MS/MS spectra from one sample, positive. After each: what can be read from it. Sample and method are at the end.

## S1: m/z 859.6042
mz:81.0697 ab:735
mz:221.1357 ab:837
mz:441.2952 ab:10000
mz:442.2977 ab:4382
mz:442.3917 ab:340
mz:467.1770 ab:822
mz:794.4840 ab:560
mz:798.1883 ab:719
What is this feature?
Composition C52H84NaO8+; not identified further. Class: Benzene and substituted derivatives. Retention 17.0 min.
Fragment ions: 81.0697 C6H9+ | 441.2952 C26H42NaO4+

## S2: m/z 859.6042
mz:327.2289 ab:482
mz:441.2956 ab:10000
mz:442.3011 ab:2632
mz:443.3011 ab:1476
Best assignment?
Composition C52H84NaO8+; not identified further. Class: Benzene and substituted derivatives. Retention 17.0 min.
Fragment ions: 327.2289 C20H32NaO2+ | 441.2956 C26H42NaO4+ | 443.3011 C24H43O7+

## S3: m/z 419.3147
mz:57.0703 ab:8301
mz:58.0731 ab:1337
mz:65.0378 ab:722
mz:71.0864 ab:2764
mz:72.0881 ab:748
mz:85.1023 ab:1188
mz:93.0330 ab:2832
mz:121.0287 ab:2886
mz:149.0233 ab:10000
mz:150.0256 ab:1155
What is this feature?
Neutral formula C26H42O4 ([M+H]+); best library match Diisononyl phthalate, SMILES CC(C)CCCCCCOC(=O)c1ccccc1C(=O)OCCCCCCC(C)C. Stereochemistry is not determined. Class: Benzenoids / Benzene and substituted derivatives. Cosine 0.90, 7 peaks. Retention 16.7 min.
Fragment ions: 57.0703 C4H9+ | 65.0378 C5H5+ | 71.0864 C5H11+ | 93.0330 C6H5O+ | 121.0287 C7H5O2+ | 149.0233 C8H5O3+

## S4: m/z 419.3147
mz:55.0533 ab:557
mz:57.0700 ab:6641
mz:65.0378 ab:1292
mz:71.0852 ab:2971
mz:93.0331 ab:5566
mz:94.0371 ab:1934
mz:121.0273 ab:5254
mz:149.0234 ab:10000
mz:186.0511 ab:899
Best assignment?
Level 2: Diisononyl phthalate | C26H42O4 | [M+H]+ | CC(C)CCCCCCOC(=O)c1ccccc1C(=O)OCCCCCCC(C)C No standard was run, so an isomer is possible. Belongs to Benzenoids / Benzene and substituted derivatives. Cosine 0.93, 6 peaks. Retention 17.7 min.
Fragment ions: 57.0700 C4H9+ | 65.0378 C5H5+ | 71.0852 C5H11+ | 93.0331 C6H5O+ | 121.0273 C7H5O2+ | 149.0234 C8H5O3+

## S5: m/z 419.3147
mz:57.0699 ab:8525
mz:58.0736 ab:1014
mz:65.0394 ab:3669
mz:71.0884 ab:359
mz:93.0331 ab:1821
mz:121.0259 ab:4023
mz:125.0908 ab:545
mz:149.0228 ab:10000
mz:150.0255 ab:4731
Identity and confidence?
[M+H]+ of Diisononyl phthalate (C26H42O4); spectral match. CC(C)CCCCCCOC(=O)c1ccccc1C(=O)OCCCCCCC(C)C Isomers are not excluded. Compound class: Benzenoids > Benzene and substituted derivatives. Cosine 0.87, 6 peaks. Retention 17.6 min.
Fragment ions: 57.0699 C4H9+ | 65.0394 C5H5+ | 93.0331 C6H5O+ | 149.0228 C8H5O3+

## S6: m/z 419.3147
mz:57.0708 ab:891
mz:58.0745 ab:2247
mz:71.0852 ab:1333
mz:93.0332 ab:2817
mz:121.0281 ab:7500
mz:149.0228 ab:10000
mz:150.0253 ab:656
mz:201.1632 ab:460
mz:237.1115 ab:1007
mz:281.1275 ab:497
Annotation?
Formula C26H42O4, ion [M+H]+. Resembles Diisononyl phthalate (CC(C)CCCCCCOC(=O)c1ccccc1C(=O)OCCCCCCC(C)C) but not peak for peak; possibly an isomer. (Benzene and substituted derivatives). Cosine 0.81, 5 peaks. Retention 17.9 min.
Fragment ions: 57.0708 C4H9+ | 71.0852 C5H11+ | 93.0332 C6H5O+ | 121.0281 C7H5O2+ | 149.0228 C8H5O3+

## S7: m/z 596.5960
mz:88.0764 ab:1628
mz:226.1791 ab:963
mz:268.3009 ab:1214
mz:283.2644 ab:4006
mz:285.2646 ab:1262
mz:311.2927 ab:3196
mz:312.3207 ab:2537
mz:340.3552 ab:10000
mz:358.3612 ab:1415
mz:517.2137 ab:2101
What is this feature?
Composition C38H78NO3+; not identified further. Retention 16.8 min.
Fragment ions: 226.1791 C13H24NO2+ | 268.3009 C18H38N+ | 283.2644 C18H35O2+ | 311.2927 C20H39O2+ | 340.3552 C22H46NO+

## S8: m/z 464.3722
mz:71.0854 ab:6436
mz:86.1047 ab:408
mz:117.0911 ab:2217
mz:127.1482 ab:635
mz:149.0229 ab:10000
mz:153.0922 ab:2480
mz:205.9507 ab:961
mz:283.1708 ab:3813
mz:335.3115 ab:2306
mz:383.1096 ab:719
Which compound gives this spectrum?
Composition C28H50NO4+; not identified further. Class: Benzene and substituted derivatives. Retention 17.8 min.
Fragment ions: 71.0854 C5H11+ | 117.0911 C6H13O2+ | 127.1482 C9H19+ | 149.0229 C8H5O3+
Ranked candidates for C28H46O4 [M+NH4]+: 30% Didecyl phthalate, CCCCCCCCCCOC(=O)c1ccccc1C(=O)OCCCCCCCCCC | 70% none of these

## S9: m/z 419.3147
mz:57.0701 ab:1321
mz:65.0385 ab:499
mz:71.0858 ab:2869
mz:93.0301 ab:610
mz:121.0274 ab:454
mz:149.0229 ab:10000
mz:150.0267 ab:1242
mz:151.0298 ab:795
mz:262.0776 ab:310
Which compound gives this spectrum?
Level 3: C26H42O4 | [M+H]+ | Diisononyl phthalate or isomer | C(CCCOC(=O)c1ccccc1C(=O)OCCCCCCC(C)C)CCC(C)C. Compound class: Benzenoids > Benzene and substituted derivatives. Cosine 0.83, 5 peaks. Retention 17.7 min.
Fragment ions: 57.0701 C4H9+ | 65.0385 C5H5+ | 71.0858 C5H11+ | 149.0229 C8H5O3+

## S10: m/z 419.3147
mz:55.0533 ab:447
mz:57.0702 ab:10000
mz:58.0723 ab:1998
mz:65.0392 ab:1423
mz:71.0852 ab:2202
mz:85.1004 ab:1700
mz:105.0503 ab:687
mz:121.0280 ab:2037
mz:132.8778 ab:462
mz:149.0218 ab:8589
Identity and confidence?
[M+H]+, C26H42O4, CC(C)CCCCCCOC(=O)c1ccccc1C(=O)OCCCCCCC(C)C, Diisononyl phthalate [level 2] Isomers are not excluded. Compound class: Benzenoids / Benzene and substituted derivatives. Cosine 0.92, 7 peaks. Retention 16.6 min.
Fragment ions: 57.0702 C4H9+ | 65.0392 C5H5+ | 71.0852 C5H11+ | 85.1004 C6H13+ | 121.0280 C7H5O2+

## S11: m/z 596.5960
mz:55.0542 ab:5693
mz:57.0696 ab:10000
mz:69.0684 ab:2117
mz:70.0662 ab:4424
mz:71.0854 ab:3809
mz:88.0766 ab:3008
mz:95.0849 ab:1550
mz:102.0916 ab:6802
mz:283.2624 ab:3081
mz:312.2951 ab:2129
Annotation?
Composition C38H78NO3+; not identified further. Retention 16.7 min.
Fragment ions: 55.0542 C4H7+ | 57.0696 C4H9+ | 71.0854 C5H11+ | 95.0849 C7H11+ | 283.2624 C18H35O2+

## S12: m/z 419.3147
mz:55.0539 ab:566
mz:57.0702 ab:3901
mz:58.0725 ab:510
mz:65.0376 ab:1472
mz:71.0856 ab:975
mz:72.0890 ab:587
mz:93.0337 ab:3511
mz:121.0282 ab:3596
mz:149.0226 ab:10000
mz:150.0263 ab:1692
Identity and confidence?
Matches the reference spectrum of Diisononyl phthalate. Formula C26H42O4, ion [M+H]+, structure CC(C)CCCCCCOC(=O)c1ccccc1C(=O)OCCCCCCC(C)C. A positional isomer or stereoisomer could give the same spectrum. (Benzene and substituted derivatives). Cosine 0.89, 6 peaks. Retention 17.5 min.
Fragment ions: 57.0702 C4H9+ | 65.0376 C5H5+ | 71.0856 C5H11+ | 93.0337 C6H5O+ | 121.0282 C7H5O2+ | 149.0226 C8H5O3+

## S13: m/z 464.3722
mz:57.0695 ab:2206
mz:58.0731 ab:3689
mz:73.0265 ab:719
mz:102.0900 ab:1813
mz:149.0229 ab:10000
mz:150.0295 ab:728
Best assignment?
Composition C28H50NO4+; not identified further. Class: Benzene and substituted derivatives. Retention 17.4 min.
Fragment ions: 57.0695 C4H9+ | 149.0229 C8H5O3+
Ranked candidates for C28H46O4 [M+NH4]+: 30% Didecyl phthalate, CCCCCCCCCCOC(=O)c1ccccc1C(=O)OCCCCCCCCCC | 70% none of these

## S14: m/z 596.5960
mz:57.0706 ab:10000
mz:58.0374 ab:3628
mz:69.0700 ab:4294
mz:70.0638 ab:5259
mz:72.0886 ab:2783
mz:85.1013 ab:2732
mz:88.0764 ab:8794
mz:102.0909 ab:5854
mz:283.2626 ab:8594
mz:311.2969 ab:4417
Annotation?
Composition C38H78NO3+; not identified further. Retention 16.7 min.
Fragment ions: 57.0706 C4H9+ | 69.0700 C5H9+ | 85.1013 C6H13+ | 283.2626 C18H35O2+

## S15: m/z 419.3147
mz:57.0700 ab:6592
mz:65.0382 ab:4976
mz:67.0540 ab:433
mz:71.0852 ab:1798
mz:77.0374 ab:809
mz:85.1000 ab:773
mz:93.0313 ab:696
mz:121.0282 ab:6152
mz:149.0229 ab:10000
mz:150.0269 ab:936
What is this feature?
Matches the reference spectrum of Diisononyl phthalate. Formula C26H42O4, ion [M+H]+, structure CC(C)CCCCCCOC(=O)c1ccccc1C(=O)OCCCCCCC(C)C. Stereochemistry is not determined. (Benzenoids > Benzene and substituted derivatives). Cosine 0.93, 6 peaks. Retention 17.5 min.
Fragment ions: 57.0700 C4H9+ | 65.0382 C5H5+ | 71.0852 C5H11+ | 121.0282 C7H5O2+ | 149.0229 C8H5O3+

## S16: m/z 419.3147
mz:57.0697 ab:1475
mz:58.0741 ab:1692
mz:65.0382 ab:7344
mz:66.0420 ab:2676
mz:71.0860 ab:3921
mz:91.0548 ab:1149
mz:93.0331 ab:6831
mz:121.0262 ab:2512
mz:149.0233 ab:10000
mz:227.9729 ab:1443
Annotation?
Formula C26H42O4, ion [M+H]+. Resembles Diisononyl phthalate (CC(C)CCCCCCOC(=O)c1ccccc1C(=O)OCCCCCCC(C)C) but not peak for peak; possibly an isomer. (Benzenoids / Benzene and substituted derivatives). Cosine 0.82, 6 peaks. Retention 17.8 min.
Fragment ions: 57.0697 C4H9+ | 65.0382 C5H5+ | 71.0860 C5H11+ | 93.0331 C6H5O+ | 149.0233 C8H5O3+

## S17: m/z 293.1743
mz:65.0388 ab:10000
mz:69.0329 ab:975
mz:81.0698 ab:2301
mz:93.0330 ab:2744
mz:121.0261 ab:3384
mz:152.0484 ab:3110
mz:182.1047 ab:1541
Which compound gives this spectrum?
Ion C17H25O4+, likely [M+H]+ of C17H24O4; structure open. Class: Benzene and substituted derivatives. Retention 17.0 min.
Fragment ions: 65.0388 C5H5+ | 69.0329 C4H5O+ | 81.0698 C6H9+ | 93.0330 C6H5O+

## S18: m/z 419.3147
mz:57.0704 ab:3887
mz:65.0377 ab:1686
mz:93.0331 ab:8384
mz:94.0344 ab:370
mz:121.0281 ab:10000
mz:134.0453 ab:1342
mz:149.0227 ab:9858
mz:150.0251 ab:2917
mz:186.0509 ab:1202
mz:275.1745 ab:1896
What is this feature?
[M+H]+ of C26H42O4. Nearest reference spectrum Diisononyl phthalate, CC(C)CCCCCCOC(=O)c1ccccc1C(=O)OCCCCCCC(C)C; the fit is partial, so an isomer is as likely. Class: Benzenoids / Benzene and substituted derivatives. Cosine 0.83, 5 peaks. Retention 17.9 min.
Fragment ions: 57.0704 C4H9+ | 65.0377 C5H5+ | 93.0331 C6H5O+ | 121.0281 C7H5O2+ | 149.0227 C8H5O3+

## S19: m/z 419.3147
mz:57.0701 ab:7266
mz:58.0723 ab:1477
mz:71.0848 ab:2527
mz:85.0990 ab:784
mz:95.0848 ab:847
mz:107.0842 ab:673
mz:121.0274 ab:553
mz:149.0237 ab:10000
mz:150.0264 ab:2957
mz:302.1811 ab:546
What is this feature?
Putatively Diisononyl phthalate (C26H42O4, [M+H]+): CC(C)CCCCCCOC(=O)c1ccccc1C(=O)OCCCCCCC(C)C Stereochemistry is not determined. Compound class: Benzenoids > Benzene and substituted derivatives. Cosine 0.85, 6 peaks. Retention 18.0 min.
Fragment ions: 57.0701 C4H9+ | 71.0848 C5H11+ | 121.0274 C7H5O2+ | 149.0237 C8H5O3+

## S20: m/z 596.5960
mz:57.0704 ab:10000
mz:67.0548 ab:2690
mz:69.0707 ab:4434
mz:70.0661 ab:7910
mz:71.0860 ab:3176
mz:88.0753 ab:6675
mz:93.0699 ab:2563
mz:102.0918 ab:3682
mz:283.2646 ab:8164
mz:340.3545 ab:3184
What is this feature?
Composition C38H78NO3+; not identified further. Retention 16.7 min.
Fragment ions: 57.0704 C4H9+ | 67.0548 C5H7+ | 69.0707 C5H9+ | 71.0860 C5H11+ | 93.0699 C7H9+

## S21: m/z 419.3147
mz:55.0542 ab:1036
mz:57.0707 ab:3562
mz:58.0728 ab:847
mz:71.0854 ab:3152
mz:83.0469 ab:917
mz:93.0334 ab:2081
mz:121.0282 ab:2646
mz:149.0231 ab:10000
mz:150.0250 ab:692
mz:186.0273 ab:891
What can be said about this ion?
Level 3: C26H42O4 | [M+H]+ | Diisononyl phthalate or isomer | CC(C)CCCCCCOC(=O)c1ccccc1C(=O)OCCCCCCC(C)C. Class: Benzenoids / Benzene and substituted derivatives. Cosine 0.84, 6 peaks. Retention 17.7 min.
Fragment ions: 57.0707 C4H9+ | 71.0854 C5H11+ | 93.0334 C6H5O+ | 121.0282 C7H5O2+ | 149.0231 C8H5O3+

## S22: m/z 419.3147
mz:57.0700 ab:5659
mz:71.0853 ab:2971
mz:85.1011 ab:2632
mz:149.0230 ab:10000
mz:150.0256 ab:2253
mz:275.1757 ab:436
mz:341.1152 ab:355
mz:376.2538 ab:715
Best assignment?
[M+H]+ of Diisononyl phthalate (C26H42O4); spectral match. CC(C)CCCCCCOC(=O)c1ccccc1C(=O)OCCCCCCC(C)C Stereochemistry is not determined. Class: Benzenoids / Benzene and substituted derivatives. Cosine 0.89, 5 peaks. Retention 17.9 min.
Fragment ions: 57.0700 C4H9+ | 71.0853 C5H11+ | 85.1011 C6H13+ | 149.0230 C8H5O3+

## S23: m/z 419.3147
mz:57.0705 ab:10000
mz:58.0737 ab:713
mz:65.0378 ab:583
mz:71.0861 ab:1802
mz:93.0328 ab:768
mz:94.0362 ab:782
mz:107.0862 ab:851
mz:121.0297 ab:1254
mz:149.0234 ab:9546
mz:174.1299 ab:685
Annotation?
Neutral formula C26H42O4 ([M+H]+); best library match Diisononyl phthalate, SMILES CC(C)CCCCCCOC(=O)c1ccccc1C(=O)OCCCCCCC(C)C. A positional isomer or stereoisomer could give the same spectrum. (Benzenoids > Benzene and substituted derivatives). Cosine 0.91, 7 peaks. Retention 16.7 min.
Fragment ions: 57.0705 C4H9+ | 65.0378 C5H5+ | 71.0861 C5H11+ | 93.0328 C6H5O+ | 149.0234 C8H5O3+

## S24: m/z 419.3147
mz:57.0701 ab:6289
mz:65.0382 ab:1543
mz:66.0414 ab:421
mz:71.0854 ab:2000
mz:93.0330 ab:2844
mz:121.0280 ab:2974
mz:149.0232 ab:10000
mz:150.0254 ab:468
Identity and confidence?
[M+H]+, C26H42O4, CC(C)CCCCCCOC(=O)c1ccccc1C(=O)OCCCCCCC(C)C, Diisononyl phthalate [level 2] Regioisomers cannot be ruled out by MS2. Class: Benzenoids / Benzene and substituted derivatives. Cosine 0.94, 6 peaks. Retention 17.2 min.
Fragment ions: 57.0701 C4H9+ | 65.0382 C5H5+ | 71.0854 C5H11+ | 93.0330 C6H5O+ | 121.0280 C7H5O2+ | 149.0232 C8H5O3+

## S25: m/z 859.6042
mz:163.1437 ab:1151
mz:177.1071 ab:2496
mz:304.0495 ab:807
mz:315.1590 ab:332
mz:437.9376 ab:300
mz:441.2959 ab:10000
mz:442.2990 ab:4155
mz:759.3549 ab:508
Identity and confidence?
Composition C52H84NaO8+; not identified further. Class: Benzene and substituted derivatives. Retention 17.2 min.
Fragment ions: 441.2959 C26H42NaO4+

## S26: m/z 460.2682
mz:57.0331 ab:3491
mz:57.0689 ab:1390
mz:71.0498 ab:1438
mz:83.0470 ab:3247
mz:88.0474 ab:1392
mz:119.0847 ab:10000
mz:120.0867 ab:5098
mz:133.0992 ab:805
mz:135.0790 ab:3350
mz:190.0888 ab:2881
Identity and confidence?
Composition C26H38NO6+; not identified further. Retention 17.1 min.
Fragment ions: 57.0331 C3H5O+ | 57.0689 C4H9+ | 71.0498 C4H7O+ | 119.0847 C9H11+

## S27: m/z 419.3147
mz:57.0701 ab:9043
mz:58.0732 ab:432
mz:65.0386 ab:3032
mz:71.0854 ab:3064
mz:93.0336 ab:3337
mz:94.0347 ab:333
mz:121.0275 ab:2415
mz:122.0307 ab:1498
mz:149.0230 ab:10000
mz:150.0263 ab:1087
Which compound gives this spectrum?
[M+H]+, C26H42O4, CC(C)CCCCCCOC(=O)c1ccccc1C(=O)OCCCCCCC(C)C, Diisononyl phthalate [level 2] No standard was run, so an isomer is possible. Compound class: Benzenoids / Benzene and substituted derivatives. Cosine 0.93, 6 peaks. Retention 17.1 min.
Fragment ions: 57.0701 C4H9+ | 65.0386 C5H5+ | 71.0854 C5H11+ | 93.0336 C6H5O+ | 121.0275 C7H5O2+ | 149.0230 C8H5O3+

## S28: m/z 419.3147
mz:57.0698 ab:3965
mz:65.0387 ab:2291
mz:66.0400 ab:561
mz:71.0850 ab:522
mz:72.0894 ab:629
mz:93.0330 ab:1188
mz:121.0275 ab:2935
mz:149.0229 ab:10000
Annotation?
Putatively Diisononyl phthalate (C26H42O4, [M+H]+): CC(C)CCCCCCOC(=O)c1ccccc1C(=O)OCCCCCCC(C)C Isomers are not excluded. (Benzene and substituted derivatives). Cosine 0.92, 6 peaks. Retention 17.8 min.
Fragment ions: 57.0698 C4H9+ | 65.0387 C5H5+ | 71.0850 C5H11+ | 93.0330 C6H5O+ | 121.0275 C7H5O2+ | 149.0229 C8H5O3+

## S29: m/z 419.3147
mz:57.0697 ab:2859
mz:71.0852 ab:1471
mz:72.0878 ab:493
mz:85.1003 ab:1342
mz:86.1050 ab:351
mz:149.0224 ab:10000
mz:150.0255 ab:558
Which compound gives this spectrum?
[M+H]+, C26H42O4, CC(C)CCCCCCOC(=O)c1ccccc1C(=O)OCCCCCCC(C)C, Diisononyl phthalate [level 2] Stereochemistry is not determined. Compound class: Benzene and substituted derivatives. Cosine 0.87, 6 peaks. Retention 17.7 min.
Fragment ions: 57.0697 C4H9+ | 71.0852 C5H11+ | 85.1003 C6H13+ | 149.0224 C8H5O3+

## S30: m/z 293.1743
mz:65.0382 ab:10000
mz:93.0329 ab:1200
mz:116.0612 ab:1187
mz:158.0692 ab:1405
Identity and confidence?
Composition C17H25O4+; not identified further. Retention 17.0 min.
Fragment ions: 65.0382 C5H5+ | 93.0329 C6H5O+ | 116.0612 C9H8+•

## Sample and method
Sample origin: Tolypocladium inflatum
Mass spectrometer: 6545 Q-TOF LC/MS
Preparation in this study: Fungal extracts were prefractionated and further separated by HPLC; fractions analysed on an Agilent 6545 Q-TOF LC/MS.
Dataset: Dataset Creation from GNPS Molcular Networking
